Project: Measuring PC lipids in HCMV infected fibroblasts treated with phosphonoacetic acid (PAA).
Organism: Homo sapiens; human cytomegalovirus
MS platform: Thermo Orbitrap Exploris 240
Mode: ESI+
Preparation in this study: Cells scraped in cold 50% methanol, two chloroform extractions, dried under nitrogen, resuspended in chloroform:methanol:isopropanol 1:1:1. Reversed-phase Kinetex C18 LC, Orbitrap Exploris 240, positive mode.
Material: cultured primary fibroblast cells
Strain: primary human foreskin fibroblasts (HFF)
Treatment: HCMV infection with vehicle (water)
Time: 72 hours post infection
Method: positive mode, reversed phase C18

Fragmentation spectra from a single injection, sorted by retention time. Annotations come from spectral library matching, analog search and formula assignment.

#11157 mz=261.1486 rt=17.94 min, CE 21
m/z 149.023 (1.000) [C8H5O3+] 254.812 (0.628).
Ion formula C16H21O3+; adduct and structure open. This ion alone may not settle the call.

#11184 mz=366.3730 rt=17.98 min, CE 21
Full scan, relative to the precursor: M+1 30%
m/z 83.086 (0.009) [C6H11+] 128.983 (0.009) 159.926 (0.007) 184.055 (0.007) 205.858 (0.007) 284.295 (0.085) [C18H38NO+ (loss of C6H10)] 289.023 (0.010) 366.373 (1.000) [C24H48NO+ precursor].
Ion formula C24H48NO+; adduct and structure open.
Possible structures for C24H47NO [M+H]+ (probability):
- 0.18 N-cyclohexyloctadecanamide, CCCCCCCCCCCCCCCCCC(=O)NC1CCCCC1
- 0.82 not listed

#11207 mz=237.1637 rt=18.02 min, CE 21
m/z 107.085 (0.018) [C8H11+] 131.085 (0.423) [C10H11+] 168.137 (0.020) 222.140 (0.027) 237.164 (1.000) [C18H21+ precursor].
Ion formula C18H21+; adduct and structure open.

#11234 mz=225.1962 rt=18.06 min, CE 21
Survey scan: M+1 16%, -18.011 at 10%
m/z 88.112 (0.016) [C5H14N+] 100.112 (0.062) [C6H14N+ (piece *NC1CCCCC1)] 102.128 (0.070) [C6H16N+] 144.879 (0.005) 225.196 (1.000) [C13H25N2O+ precursor].
Dicyclohexylurea, O=C(NC1CCCCC1)NC1CCCCC1; C13H24N2O, [M+H]+. No standard was run. Likely class: Organic carbonic acids and derivatives.
Possible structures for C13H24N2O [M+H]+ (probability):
- 0.92 Dicyclohexylurea, O=C(NC1CCCCC1)NC1CCCCC1
- 0.08 not listed

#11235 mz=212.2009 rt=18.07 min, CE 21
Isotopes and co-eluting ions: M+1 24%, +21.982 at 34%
m/z 70.065 (0.017) [C4H8N+] 72.081 (0.032) [C4H10N+] 84.081 (0.012) [C5H10N+] 86.096 (0.039) [C5H12N+] 112.112 (0.035) [C7H14N+] 140.143 (0.049) [C9H18N+ (loss of C4H8O)] 152.143 (0.087) [C10H18N+ (loss of C3H8O)] 154.159 (0.010) [C10H20N+ (loss of C3H6O)] 170.154 (0.028) [C10H20NO+ (loss of C3H6)] 212.201 (1.000) [C13H26NO+ precursor].
Ion formula C13H26NO+; adduct and structure open.

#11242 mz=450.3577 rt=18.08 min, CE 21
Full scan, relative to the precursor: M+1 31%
m/z 60.081 (1.000) [C3H10N+] 149.023 (0.044) [C8H5O3+] 391.284 (0.064) [C24H39O4+ (loss of C3H9N)] 450.357 (0.122) [C27H48NO4+ precursor].
Ion formula C27H48NO4+; adduct and structure open.

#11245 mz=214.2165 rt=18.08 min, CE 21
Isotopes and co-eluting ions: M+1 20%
m/z 141.000 (0.015) 154.159 (0.355) [C10H20N+ (loss of C3H8O)] 158.027 (0.033) 214.216 (1.000) [C13H28NO+ precursor].
C13H28NO+; most likely C13H27NO as [M+H]+. No structure assigned.

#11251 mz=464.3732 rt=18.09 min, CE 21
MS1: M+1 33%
m/z 74.096 (1.000) [C4H12N+] 464.374 (0.104) [C28H50NO4+ precursor].
Ion formula probably C28H50NO4+.

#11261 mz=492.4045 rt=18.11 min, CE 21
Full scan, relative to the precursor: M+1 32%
m/z 85.101 (0.046) [C6H13+] 102.128 (1.000) 492.405 (0.120) [C30H54NO4+ precursor].
Ion formula probably C30H54NO4+.

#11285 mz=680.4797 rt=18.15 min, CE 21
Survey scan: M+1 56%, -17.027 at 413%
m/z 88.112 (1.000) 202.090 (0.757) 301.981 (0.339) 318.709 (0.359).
Ion formula C42H67NO4P+; adduct and structure open. This ion alone may not settle the call.

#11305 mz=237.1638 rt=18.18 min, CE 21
m/z 107.086 (0.018) [C8H11+] 131.085 (0.406) [C10H11+] 132.145 (0.018) 222.140 (0.026) 237.164 (1.000) [C18H21+ precursor].
Ion formula C18H21+; adduct and structure open.

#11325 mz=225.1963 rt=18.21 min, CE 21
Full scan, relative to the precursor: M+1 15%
m/z 58.081 (0.005) 77.071 (0.005) [C2H9N2O+] 88.112 (0.009) [C5H14N+] 93.870 (0.005) 100.112 (0.058) [C6H14N+ (piece *NC1CCCCC1)] 102.128 (0.083) [C6H16N+] 175.197 (0.006) 225.196 (1.000) [C13H25N2O+ precursor].
Dicyclohexylurea, O=C(NC1CCCCC1)NC1CCCCC1; C13H24N2O, [M+H]+. No standard was run. Likely class: Organic carbonic acids and derivatives.
Possible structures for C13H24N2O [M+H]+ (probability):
- 0.91 Dicyclohexylurea, O=C(NC1CCCCC1)NC1CCCCC1
- 0.09 not listed

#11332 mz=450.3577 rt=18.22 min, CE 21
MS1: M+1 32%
m/z 60.081 (1.000) [C3H10N+] 149.023 (0.043) [C8H5O3+] 391.284 (0.062) [C24H39O4+ (loss of C3H9N)] 450.357 (0.138) [C27H48NO4+ precursor].
Ion formula C27H48NO4+; adduct and structure open.

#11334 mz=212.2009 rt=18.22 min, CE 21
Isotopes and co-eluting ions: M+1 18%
m/z 70.065 (0.022) [C4H8N+] 72.081 (0.030) [C4H10N+] 86.096 (0.041) [C5H12N+] 100.112 (0.015) [C6H14N+] 112.112 (0.042) [C7H14N+] 140.143 (0.035) [C9H18N+ (loss of C4H8O)] 152.143 (0.124) [C10H18N+ (loss of C3H8O)] 154.159 (0.019) [C10H20N+ (loss of C3H6O)] 203.085 (0.054) 212.201 (1.000) [C13H26NO+ precursor].
Ion formula C13H26NO+; adduct and structure open.

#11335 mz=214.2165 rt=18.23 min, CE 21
m/z 141.001 (0.017) 154.159 (0.307) [C10H20N+ (loss of C3H8O)] 158.027 (0.041) 161.132 (0.013) 214.217 (1.000) [C13H28NO+ precursor].
C13H28NO+; most likely C13H27NO as [M+H]+. No structure assigned.

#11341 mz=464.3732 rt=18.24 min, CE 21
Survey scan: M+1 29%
m/z 74.096 (1.000) [C4H12N+] 464.373 (0.092) [C28H50NO4+ precursor].
Ion formula probably C28H50NO4+.

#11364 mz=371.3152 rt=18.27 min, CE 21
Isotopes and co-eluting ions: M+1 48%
m/z 57.070 (0.158) [C4H9+] 73.047 (0.167) 86.954 (0.156) 111.044 (0.386) [C6H7O2+] 129.055 (1.000) [C6H9O3+] 147.065 (0.302) [C6H11O4+] 241.180 (0.146) [C14H25O3+] 259.191 (0.261) [C14H27O4+] 355.070 (0.177) 371.316 (0.424) [C22H43O4+ precursor].
Formula C22H42O4, ion [M+H]+. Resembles Di(2-ethylhexyl) adipate (CCCCC(CC)COC(=O)CCCCC(=O)OCC(CC)CCCC) but not peak for peak; possibly an isomer. Class: Fatty Acyls.

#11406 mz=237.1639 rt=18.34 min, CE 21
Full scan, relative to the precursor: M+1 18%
m/z 71.053 (0.014) 107.086 (0.020) [C8H11+] 131.085 (0.344) [C10H11+] 222.140 (0.035) [C17H18+•] 237.163 (1.000) [C18H21+ precursor].
Ion formula C18H21+; adduct and structure open.
Possible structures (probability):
- 0.08 1,1-bis(3,5-dimethylphenyl)ethanol, Cc1cc(C)cc(C(C)(O)c2cc(C)cc(C)c2)c1 as [M+H-H2O]+
- 0.05 4-[1-(3,4-dimethylphenyl)ethenyl]-1,2-dimethylbenzene, C=C(c1ccc(C)c(C)c1)c1ccc(C)c(C)c1 as [M+H]+
- 0.04 1-[1-(3,5-dimethylphenyl)ethenyl]-3,5-dimethylbenzene, C=C(c1cc(C)cc(C)c1)c1cc(C)cc(C)c1 as [M+H]+
- 0.03 1,1-bis(2,5-dimethylphenyl)ethanol, Cc1ccc(C)c(C(C)(O)c2cc(C)ccc2C)c1 as [M+H-H2O]+
- 0.80 not listed

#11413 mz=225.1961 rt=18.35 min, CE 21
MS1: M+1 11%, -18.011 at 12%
m/z 88.112 (0.015) [C5H14N+] 100.112 (0.052) [C6H14N+ (piece *NC1CCCCC1)] 102.128 (0.078) [C6H16N+] 139.039 (0.005) 225.196 (1.000) [C13H25N2O+ precursor].
Dicyclohexylurea, O=C(NC1CCCCC1)NC1CCCCC1; C13H24N2O, [M+H]+. No standard was run. Likely class: Organic carbonic acids and derivatives.
Possible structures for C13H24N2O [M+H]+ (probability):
- 0.92 Dicyclohexylurea, O=C(NC1CCCCC1)NC1CCCCC1
- 0.08 not listed

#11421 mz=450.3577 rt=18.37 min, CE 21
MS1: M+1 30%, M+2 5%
m/z 60.081 (1.000) [C3H10N+] 149.023 (0.042) [C8H5O3+] 391.284 (0.064) [C24H39O4+ (loss of C3H9N)] 450.357 (0.122) [C27H48NO4+ precursor].
Ion formula C27H48NO4+; adduct and structure open.

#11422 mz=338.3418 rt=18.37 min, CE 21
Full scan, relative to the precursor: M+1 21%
m/z 256.263 (0.067) [C16H34NO+ (loss of C6H10)] 303.303 (0.008) 321.315 (0.014) [C22H41O+ (loss of NH3)] 338.342 (1.000) [C22H44NO+ precursor].
Ion formula C22H44NO+; adduct and structure open.

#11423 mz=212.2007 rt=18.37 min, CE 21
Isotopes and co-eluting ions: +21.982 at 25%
m/z 70.065 (0.030) [C4H8N+] 72.081 (0.043) [C4H10N+] 84.081 (0.014) [C5H10N+] 86.096 (0.030) [C5H12N+] 100.112 (0.011) [C6H14N+] 112.112 (0.065) [C7H14N+] 140.143 (0.044) [C9H18N+ (loss of C4H8O)] 152.143 (0.099) [C10H18N+ (loss of C3H8O)] 170.154 (0.021) [C10H20NO+ (loss of C3H6)] 212.201 (1.000) [C13H26NO+ precursor].
Ion formula C13H26NO+; adduct and structure open.

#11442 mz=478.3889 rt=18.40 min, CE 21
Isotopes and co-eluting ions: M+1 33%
m/z 88.112 (1.000) [C5H14N+] 478.388 (0.077) [C29H52NO4+ precursor].
Ion formula C29H52NO4+; adduct and structure open. Likely class: Steroids and steroid derivatives.

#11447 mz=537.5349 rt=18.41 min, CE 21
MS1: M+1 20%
m/z 62.059 (0.025) 78.899 (0.024) 120.065 (0.023) 203.085 (0.150) 281.295 (0.260) [C18H37N2+] 282.279 (0.529) [C18H36NO+] 299.306 (0.365) [C18H39N2O+] 482.730 (0.026) 537.535 (1.000) [C34H69N2O2+ precursor].
Ion formula C34H69N2O2+; adduct and structure open. Likely class: Fatty Acyls.

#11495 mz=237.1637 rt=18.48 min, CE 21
m/z 61.011 (0.018) 107.086 (0.029) [C8H11+] 130.144 (0.015) 131.085 (0.373) [C10H11+] 222.140 (0.021) 230.919 (0.017) 237.164 (1.000) [C18H21+ precursor].
Ion formula C18H21+; adduct and structure open.
Possible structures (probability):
- 0.08 1,1-bis(3,5-dimethylphenyl)ethanol, Cc1cc(C)cc(C(C)(O)c2cc(C)cc(C)c2)c1 as [M+H-H2O]+
- 0.05 4-[1-(3,4-dimethylphenyl)ethenyl]-1,2-dimethylbenzene, C=C(c1ccc(C)c(C)c1)c1ccc(C)c(C)c1 as [M+H]+
- 0.04 1-[1-(3,5-dimethylphenyl)ethenyl]-3,5-dimethylbenzene, C=C(c1cc(C)cc(C)c1)c1cc(C)cc(C)c1 as [M+H]+
- 0.03 1,1-bis(2,5-dimethylphenyl)ethanol, Cc1ccc(C)c(C(C)(O)c2cc(C)ccc2C)c1 as [M+H-H2O]+
- 0.80 not listed

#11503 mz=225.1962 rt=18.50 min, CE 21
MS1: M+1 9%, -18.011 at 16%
m/z 88.112 (0.017) [C5H14N+] 100.112 (0.070) [C6H14N+ (piece *NC1CCCCC1)] 102.128 (0.070) [C6H16N+] 110.964 (0.006) 173.109 (0.006) 207.186 (0.006) [C13H23N2+ (loss of H2O)] 225.196 (1.000) [C13H25N2O+ precursor].
Dicyclohexylurea, O=C(NC1CCCCC1)NC1CCCCC1; C13H24N2O, [M+H]+. No standard was run. Likely class: Organic carbonic acids and derivatives.
Possible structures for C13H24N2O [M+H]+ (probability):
- 0.92 Dicyclohexylurea, O=C(NC1CCCCC1)NC1CCCCC1
- 0.08 not listed

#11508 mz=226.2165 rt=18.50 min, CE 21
m/z 71.094 (0.022) 86.096 (0.037) [C5H12N+] 100.112 (0.041) [C6H14N+] 102.128 (0.035) [C6H16N+] 126.128 (0.039) [C8H16N+] 154.159 (0.040) [C10H20N+ (loss of C4H8O)] 166.159 (0.041) [C11H20N+ (loss of C3H8O)] 184.170 (0.043) [C11H22NO+ (loss of C3H6)] 188.148 (0.022) 226.217 (1.000) [C14H28NO+ precursor].
Ion formula probably C14H28NO+.

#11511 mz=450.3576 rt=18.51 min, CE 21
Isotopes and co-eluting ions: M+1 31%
m/z 60.081 (1.000) [C3H10N+] 391.285 (0.054) [C24H39O4+ (loss of C3H9N)] 450.358 (0.124) [C27H48NO4+ precursor].
Ion formula C27H48NO4+; adduct and structure open.

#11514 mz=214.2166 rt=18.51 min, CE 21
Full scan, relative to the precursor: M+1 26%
m/z 51.064 (0.013) 141.000 (0.036) 154.159 (0.319) [C10H20N+ (loss of C3H8O)] 158.027 (0.040) 214.217 (1.000) [C13H28NO+ precursor].
C13H28NO+; most likely C13H27NO as [M+H]+. No structure assigned.

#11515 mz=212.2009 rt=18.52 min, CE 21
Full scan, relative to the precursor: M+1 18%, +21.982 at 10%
m/z 70.065 (0.021) [C4H8N+] 72.081 (0.039) [C4H10N+] 86.096 (0.038) [C5H12N+] 98.096 (0.017) [C6H12N+] 100.112 (0.021) [C6H14N+] 112.112 (0.037) [C7H14N+] 140.143 (0.045) [C9H18N+ (loss of C4H8O)] 152.143 (0.088) [C10H18N+ (loss of C3H8O)] 170.154 (0.032) [C10H20NO+ (loss of C3H6)] 212.201 (1.000) [C13H26NO+ precursor].
Ion formula C13H26NO+; adduct and structure open.

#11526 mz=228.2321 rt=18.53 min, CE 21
m/z 76.885 (0.027) 103.994 (0.024) 168.175 (0.159) [C11H22N+ (loss of C3H8O)] 228.232 (1.000) [C14H30NO+ precursor].
Ion formula C14H30NO+; adduct and structure open.

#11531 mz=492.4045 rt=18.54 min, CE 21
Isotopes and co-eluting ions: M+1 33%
m/z 85.101 (0.046) [C6H13+] 102.128 (1.000) 492.403 (0.085) [C30H54NO4+ precursor].
Ion formula probably C30H54NO4+.

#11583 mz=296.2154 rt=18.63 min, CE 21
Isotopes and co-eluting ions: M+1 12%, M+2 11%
m/z 125.107 (0.215) [C7H13N2+] 207.186 (0.474) [C13H23N2+ (loss of C3H7NS)] 296.215 (1.000) [C16H30N3S+ precursor].
Level 4: C16H29N3S | [M+H]+.

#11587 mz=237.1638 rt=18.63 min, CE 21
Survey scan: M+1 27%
m/z 107.085 (0.017) [C8H11+] 131.086 (0.370) [C10H11+] 222.140 (0.030) 237.164 (1.000) [C18H21+ precursor].
Ion formula C18H21+; adduct and structure open.
Possible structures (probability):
- 0.08 1,1-bis(3,5-dimethylphenyl)ethanol, Cc1cc(C)cc(C(C)(O)c2cc(C)cc(C)c2)c1 as [M+H-H2O]+
- 0.05 4-[1-(3,4-dimethylphenyl)ethenyl]-1,2-dimethylbenzene, C=C(c1ccc(C)c(C)c1)c1ccc(C)c(C)c1 as [M+H]+
- 0.04 1-[1-(3,5-dimethylphenyl)ethenyl]-3,5-dimethylbenzene, C=C(c1cc(C)cc(C)c1)c1cc(C)cc(C)c1 as [M+H]+
- 0.03 1,1-bis(2,5-dimethylphenyl)ethanol, Cc1ccc(C)c(C(C)(O)c2cc(C)ccc2C)c1 as [M+H-H2O]+
- 0.80 not listed

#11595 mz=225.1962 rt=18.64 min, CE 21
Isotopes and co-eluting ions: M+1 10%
m/z 59.068 (0.006) 88.112 (0.020) [C5H14N+] 100.112 (0.060) [C6H14N+ (piece *NC1CCCCC1)] 102.128 (0.080) [C6H16N+] 115.961 (0.005) 143.118 (0.009) [C7H15N2O+ (piece *NC(=O)NC1CCCCC1)] 143.922 (0.005) 207.185 (0.005) [C13H23N2+ (loss of H2O)] 225.196 (1.000) [C13H25N2O+ precursor].
Dicyclohexylurea, O=C(NC1CCCCC1)NC1CCCCC1; C13H24N2O, [M+H]+. No standard was run. Likely class: Organic carbonic acids and derivatives.
Possible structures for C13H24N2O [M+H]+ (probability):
- 0.92 Dicyclohexylurea, O=C(NC1CCCCC1)NC1CCCCC1
- 0.08 not listed

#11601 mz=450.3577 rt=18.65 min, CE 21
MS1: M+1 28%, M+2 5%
m/z 60.081 (1.000) [C3H10N+] 391.283 (0.052) [C24H39O4+ (loss of C3H9N)] 450.358 (0.130) [C27H48NO4+ precursor].
Ion formula C27H48NO4+; adduct and structure open.

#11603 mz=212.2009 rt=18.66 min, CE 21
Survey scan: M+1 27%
m/z 70.065 (0.020) [C4H8N+] 72.081 (0.044) [C4H10N+] 86.096 (0.039) [C5H12N+] 88.112 (0.011) [C5H14N+] 100.112 (0.019) [C6H14N+] 112.112 (0.053) [C7H14N+] 140.143 (0.048) [C9H18N+ (loss of C4H8O)] 152.143 (0.092) [C10H18N+ (loss of C3H8O)] 170.154 (0.020) [C10H20NO+ (loss of C3H6)] 212.201 (1.000) [C13H26NO+ precursor].
Ion formula C13H26NO+; adduct and structure open.

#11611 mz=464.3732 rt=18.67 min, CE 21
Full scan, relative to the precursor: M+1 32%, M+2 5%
m/z 74.096 (1.000) [C4H12N+] 464.374 (0.096) [C28H50NO4+ precursor].
Ion formula probably C28H50NO4+.
